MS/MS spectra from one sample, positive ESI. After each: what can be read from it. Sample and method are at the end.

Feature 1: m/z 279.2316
above 10% of base peak | 95.085 [C7H11+]; 81.069 [C6H9+]; 279.232 [precursor]; 109.101 [C8H13+]; 123.116 [C9H15+]; 67.054 [C5H7+]; 137.132 [C10H17+]; 79.054 [C6H7+]; 93.069 [C7H9+]; 263.237
ID: Ion formula C18H31O2+; adduct and structure open. Likely class: Fatty Acyls. Estimated probability 1.00. Eluted at 15.1 min.

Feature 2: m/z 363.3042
above 10% of base peak | 157.101 [C12H13+]; 363.304 [precursor]; 195.117 [C15H15+]; 209.132 [C16H17+]; 183.117 [C14H15+]; 155.085 [C12H11+]; 223.148 [C17H19+]; 197.133 [C15H17+]
below 10% | 211.148 [C16H19+]; 142.077
ID: Ion formula C27H39+; adduct and structure open. Estimated probability 0.99. Eluted at 15.7 min.

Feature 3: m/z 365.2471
above 10% of base peak | 133.064 [C9H9O+]; 203.143 [C14H19O+]; 105.069 [C8H9+]; 263.201 [C17H27O2+]; 157.101 [C12H13+]; 119.085 [C9H11+]; 365.247 [precursor]; 121.101 [C9H13+]; 161.096 [C11H13O+]; 137.096 [C9H13O+]
ID: Likely formula C25H32O2 ([M+H]+, ion C25H33O2+). Likely class: Prenol lipids. Estimated probability 0.96. Eluted at 15.3 min.
Chance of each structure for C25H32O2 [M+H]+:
CC(C=O)=CC=CC=C(C)C=CC=C(C)C=CC1=C(C)C(=O)CCC1(C)C (in silico): 9%
CC(C=CC1=C(O)CCCC1(C)C)=CC=CC(C)=Cc1ccc(O)c(C)c1: 4%
none of these: 87%

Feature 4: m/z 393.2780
above 10% of base peak | 119.085 [C9H11+]; 105.069 [C8H9+]; 145.101 [C11H13+]; 157.101 [C12H13+]; 93.070 [C7H9+]; 159.117 [C12H15+]; 133.101 [C10H13+]; 107.085 [C8H11+]; 121.101 [C9H13+]; 131.085 [C10H11+]
ID: Likely formula C27H36O2 ([M+H]+, ion C27H37O2+). Estimated probability 0.74. Eluted at 15.1 min.
Chance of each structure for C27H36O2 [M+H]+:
3-hydroxy-10'-apo-alpha-carotenal, CC(C=CC=O)=CC=CC=C(C)C=CC=C(C)C=CC1C(C)=CC(O)CC1(C)C: 37%
none of these: 63%

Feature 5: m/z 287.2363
above 10% of base peak | 287.237 [precursor]; 105.070 [C8H9+]; 269.227 [C20H29+ loss of H2O]; 131.085 [C10H11+]; 117.069 [C9H9+]; 91.054 [C7H7+]; 157.102 [C12H13+]; 145.101 [C11H13+]
below 10% | 285.224; 171.116 [C13H15+]
ID: Ion formula C20H31O+; adduct and structure open. Estimated probability 1.00. Eluted at 15.8 min.

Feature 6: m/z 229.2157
above 10% of base peak | 229.216 [precursor]; 89.059; 103.075 [C5H11O2+]; 95.085 [C7H11+]; 71.085 [C5H11+]; 117.091 [C6H13O2+]
below 10% | 145.121 [C8H17O2+ loss of C6H12]
ID: Likely formula C14H28O2 ([M+H]+, ion C14H29O2+). Likely class: Fatty Acyls. Estimated probability 0.92. Eluted at 15.2 min.
Chance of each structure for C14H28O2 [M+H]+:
Ethyl dodecanoate, CCCCCCCCCCCC(=O)OCC: 8%
Myristic acid, CCCCCCCCCCCCCC(=O)O: 7%
none of these: 85%

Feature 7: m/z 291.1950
above 10% of base peak | 161.060 [C10H9O2+ (piece *C(=O)C=Cc1ccc(OC)cc1)]; 179.070 [C10H11O3+ (piece *OC(=O)C=Cc1ccc(OC)cc1)]; 133.064 [C9H9O+ (piece *C=Cc1ccc(OC)cc1)]
below 10% | 105.069
ID: C18H26O3, seen as [M+H]+; assigned to Octinoxate, CCCCC(CC)COC(=O)C=Cc1ccc(OC)cc1. Likely class: Cinnamic acids and derivatives. Estimated probability 0.99. Eluted at 15.7 min.
Chance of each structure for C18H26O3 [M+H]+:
Octinoxate, CCCCC(CC)COC(=O)C=Cc1ccc(OC)cc1: 99%
none of these: 1%

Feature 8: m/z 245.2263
above 10% of base peak | 245.227 [precursor]; 119.085 [C9H11+]; 133.101 [C10H13+]; 175.147 [C13H19+ loss of C5H10]; 105.070 [C8H9+]
below 10% | 161.133 [C12H17+ loss of C6H12]
ID: Ion formula C18H29+; adduct and structure open. Estimated probability 0.99. Eluted at 15.3 min.

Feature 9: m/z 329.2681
above 10% of base peak | 237.221 [C16H29O+ loss of C3H8O3]; 219.210 [C16H27+]; 311.258 [C19H35O3+ loss of H2O]; 121.101 [C9H13+]; 95.085 [C7H11+]; 135.116 [C10H15+]; 81.069 [C6H9+]; 107.085 [C8H11+]; 97.100 [C7H13+]; 149.132 [C11H17+]
ID: Likely formula C19H36O4 ([M+H]+, ion C19H37O4+). Estimated probability 0.94. Eluted at 14.4 min.

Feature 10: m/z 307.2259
above 10% of base peak | 307.226 [precursor]; 109.064 [C7H9O+]; 251.164 [C15H23O3+ loss of C4H8]
below 10% | 95.049 [C6H7O+]; 81.069 [C6H9+]; 93.069 [C7H9+]; 289.216 [C19H29O2+ loss of H2O]; 110.068; 105.069 [C8H9+]; 121.064 [C8H9O+]
ID: Ion formula C19H31O3+; adduct and structure open. Estimated probability 1.00. Eluted at 14.4 min.

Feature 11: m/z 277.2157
above 10% of base peak | 277.217 [precursor]; 93.070 [C7H9+]; 121.101 [C9H13+]; 79.054 [C6H7+]; 107.085 [C8H11+]; 81.070 [C6H9+]; 95.085 [C7H11+]; 91.054 [C7H7+]; 135.117 [C10H15+]; 105.070 [C8H9+]
ID: Ion formula C18H29O2+; adduct and structure open. Estimated probability 1.00. Eluted at 14.3 min.

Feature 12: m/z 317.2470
above 10% of base peak | 317.248 [precursor]; 91.054 [C7H7+]; 105.070 [C8H9+]; 285.222; 131.085 [C10H11+]; 267.211; 117.069 [C9H9+]; 119.085 [C9H11+]; 145.101 [C11H13+]; 81.070 [C6H9+]
ID: Ion formula C21H33O2+; adduct and structure open. Estimated probability 1.00. Eluted at 15.0 min.

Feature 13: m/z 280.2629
above 10% of base peak | 280.263 [precursor]; 263.237 [C18H31O+ loss of NH3]; 95.085 [C7H11+]; 81.069 [C6H9+]; 245.226 [C18H29+ loss of H2O + NH3]; 109.101 [C8H13+]; 83.085 [C6H11+]; 97.101 [C7H13+]; 93.070 [C7H9+]; 123.117 [C9H15+]
ID: Ion formula C18H34NO+; adduct and structure open. Likely class: Fatty Acyls. Estimated probability 1.00. Eluted at 14.7 min.

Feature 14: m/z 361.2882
above 10% of base peak | 361.289 [precursor]; 209.132 [C16H17+]; 183.116 [C14H15+]; 157.101 [C12H13+]; 195.117 [C15H15+]; 109.101 [C8H13+]; 81.069 [C6H9+]; 250.172; 197.133; 223.148 [C17H19+]
ID: Ion formula C27H37+; adduct and structure open. Estimated probability 0.99. Eluted at 14.6 min.

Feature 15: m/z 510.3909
above 10% of base peak | 104.107 [C5H14NO+]; 510.390 [precursor]; 184.073 [C5H15NO4P+]; 124.999 [C2H6O4P+]; 86.096 [C5H12N+]
below 10% | 105.110
ID: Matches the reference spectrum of LPC O-18:0: C26H56NO6P, ion [M+H]+. Compound class: ether lysophosphatidylcholine. Eluted at 15.0 min.

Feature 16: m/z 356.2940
above 10% of base peak | 356.295 [precursor]; 159.116 [C12H15+]; 105.069 [C8H9+]; 173.132 [C13H17+]; 133.101 [C10H13+]
below 10% | 117.069 [C9H9+]; 131.085 [C10H11+]; 185.132 [C14H17+]; 91.054 [C7H7+]; 93.069 [C7H9+]
ID: Likely formula C24H37NO ([M+H]+, ion C24H38NO+). Estimated probability 0.89. Eluted at 15.2 min.

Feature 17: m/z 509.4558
above 10% of base peak | 237.221 [C16H29O+]; 255.232 [C16H31O2+]; 219.210 [C16H27+]; 121.101 [C9H13+]; 95.085 [C7H11+]; 97.101 [C7H13+]; 83.085 [C6H11+]; 135.117 [C10H15+]; 81.069 [C6H9+]; 149.132 [C11H17+]
ID: Ion formula C32H61O4+; adduct and structure open. Estimated probability 0.99. Eluted at 15.5 min.

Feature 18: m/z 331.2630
above 10% of base peak | 331.263 [precursor]; 91.054 [C7H7+]; 105.070 [C8H9+]; 285.221 [C20H29O+ loss of C2H6O]; 119.085 [C9H11+]; 131.085 [C10H11+]; 267.211 [C20H27+ loss of C2H8O2]; 133.100 [C10H13+]; 81.069 [C6H9+]; 145.102 [C11H13+]
ID: Ion formula C22H35O2+; adduct and structure open. Likely class: Fatty Acyls. Estimated probability 1.00. Eluted at 15.5 min.

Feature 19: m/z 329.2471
above 10% of base peak | 329.247 [precursor]; 95.085 [C7H11+]; 239.236; 313.273; 81.070 [C6H9+]; 91.054 [C7H7+]; 105.069 [C8H9+]; 109.101 [C8H13+]; 131.085 [C10H11+]; 119.085 [C9H11+]
ID: Ion formula C22H33O2+; adduct and structure open. Estimated probability 1.00. Eluted at 15.6 min.

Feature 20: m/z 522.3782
above 10% of base peak | 236.148 [C10H22NO5+]; 522.377 [precursor]; 133.085; 89.059; 177.112
below 10% | 327.201; 85.100; 95.085; 119.085; 81.069
ID: Formula only (level 4): C30H51NO6, [M+H]+. Eluted at 15.7 min.

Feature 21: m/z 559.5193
above 10% of base peak | 280.263 [C18H34NO+]; 263.237 [C18H31O+]; 245.227; 95.085 [C7H11+]; 109.101 [C8H13+]; 81.069 [C6H9+]
below 10% | 123.117 [C9H15+]; 97.101 [C7H13+]; 133.101 [C10H13+]; 147.117 [C11H15+]
ID: Ion formula C36H67N2O2+; adduct and structure open. Likely class: Fatty Acyls. Estimated probability 0.99. Eluted at 14.8 min.

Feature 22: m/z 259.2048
above 10% of base peak | 259.205 [precursor]; 175.148 [C13H19+ loss of C5H8O]; 119.085 [C9H11+]; 161.132 [C12H17+ loss of C6H10O]; 145.101 [C11H13+]; 105.069 [C8H9+]; 133.101 [C10H13+]; 159.117 [C12H15+]; 135.080 [C9H11O+]; 123.116 [C9H15+]
ID: Ion formula C18H27O+; adduct and structure open. Likely class: Prenol lipids. Estimated probability 1.00. Eluted at 15.1 min.

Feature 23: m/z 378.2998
above 10% of base peak | 378.300 [precursor]; 95.085 [C7H11+]; 109.100 [C8H13+]; 81.069 [C6H9+]; 107.085 [C8H11+]; 86.096 [C5H12N+]; 69.069 [C5H9+]; 247.206 [C17H27O+]; 121.101 [C9H13+]; 179.142 [C12H19O+]
ID: Ion formula C23H40NO3+; adduct and structure open. Estimated probability 1.00. Eluted at 15.4 min.

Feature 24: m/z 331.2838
above 10% of base peak | 239.237 [C16H31O+ loss of C3H8O3]; 313.273 [C19H37O3+ loss of H2O]; 95.085 [C7H11+]; 329.247; 109.101 [C8H13+]; 81.069 [C6H9+]; 85.101 [C6H13+]; 91.054; 131.085; 93.070
ID: Level 3: C19H38O4 | [M+H]+ | MG 16:0 or isomer. The spectrum does not separate it from Ceratodictyol. Eluted at 15.7 min.

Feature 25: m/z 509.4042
above 10% of base peak | 89.059; 133.086; 509.403 [precursor]; 177.112; 327.201 [C14H31O8+]; 85.101 [C6H13+]; 271.263 [C17H35O2+]; 221.137; 104.106
below 10% | 71.085 [C5H11+]
ID: Likely formula C27H56O8 ([M+H]+, ion C27H57O8+). Likely class: Organooxygen compounds. Estimated probability 0.94. Eluted at 14.9 min.
Chance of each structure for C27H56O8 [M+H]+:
CCCCCCCCCCCCCOCCOCCOCCOCCOCCOCCOCCO: 17%
CCCCCCCCCCCC(C)OCCOCCOCCOCCOCCOCCOCCO (in silico): 8%
CC(C)CCCCCCCCCCOCCOCCOCCOCCOCCOCCOCCO: 4%
none of these: 71%

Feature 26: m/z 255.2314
above 10% of base peak | 219.210 [C16H27+ loss of 2 H2O]; 83.085 [C6H11+]; 237.221 [C16H29O+ loss of H2O]; 95.085 [C7H11+]; 81.069 [C6H9+]; 97.101 [C7H13+]; 93.069 [C7H9+]; 135.116 [C10H15+]; 149.132; 109.101 [C8H13+]
ID: Ion formula C16H31O2+; adduct and structure open. Estimated probability 1.00. Eluted at 15.5 min.

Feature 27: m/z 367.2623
above 10% of base peak | 119.085 [C9H11+]; 105.069 [C8H9+]; 145.101 [C11H13+]; 133.101 [C10H13+]; 93.069 [C7H9+]; 161.096 [C11H13O+]; 131.085 [C10H11+]; 157.101 [C12H13+]; 107.085 [C8H11+]; 121.101 [C9H13+]
ID: Ion formula C25H35O2+; adduct and structure open. Likely class: Prenol lipids. Estimated probability 0.99. Eluted at 14.6 min.
Chance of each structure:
CC(C=O)=CC=CC=C(C)C=CC=C(C)C=CC1C(C)=CC(O)CC1(C)C as [M+H]+: 19%
CC(C=O)=CC=CC=C(C)C=CC=C(C)C=CC1(O)C(C)(C)CCCC1(C)O as [M+H-H2O]+: 8%
none of these: 73%

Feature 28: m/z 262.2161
above 10% of base peak | 203.179 [C15H23+ loss of C2H5NO]; 262.216 [precursor]; 121.101 [C9H13+]; 93.069 [C7H9+]; 180.138 [C11H18NO+ loss of C6H10]; 107.085 [C8H11+]; 135.116 [C10H15+]; 147.117 [C11H15+]; 105.069 [C8H9+]; 95.085 [C7H11+]
ID: Ion formula C17H28NO+; adduct and structure open. Estimated probability 0.98. Eluted at 14.4 min.

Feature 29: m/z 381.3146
above 10% of base peak | 363.304 [C27H39+ loss of H2O]; 157.101 [C12H13+]; 195.117 [C15H15+]; 209.132 [C16H17+]; 223.148 [C17H19+]; 211.148 [C16H19+]; 183.116 [C14H15+]
below 10% | 250.171; 235.148; 381.315 [precursor]
ID: Ion formula C27H41O+; adduct and structure open. Estimated probability 0.99. Eluted at 15.7 min.

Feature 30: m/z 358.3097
above 10% of base peak | 358.311 [precursor]; 133.101 [C10H13+]; 111.116 [C8H15+]; 147.116 [C11H15+]; 105.069 [C8H9+]; 91.054 [C7H7+]
below 10% | 81.070 [C6H9+]; 238.219; 119.086 [C9H11+]; 173.132 [C13H17+]
ID: Ion formula C24H40NO+; adduct and structure open. Estimated probability 0.95. Eluted at 15.8 min.

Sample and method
Sample origin: Dichothrix
MS platform: impact II
Preparation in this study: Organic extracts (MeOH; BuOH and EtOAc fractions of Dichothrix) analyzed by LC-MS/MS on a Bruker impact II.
Run details: extract: ethyl acetate
Dataset: Sea Urchin Feeding studies
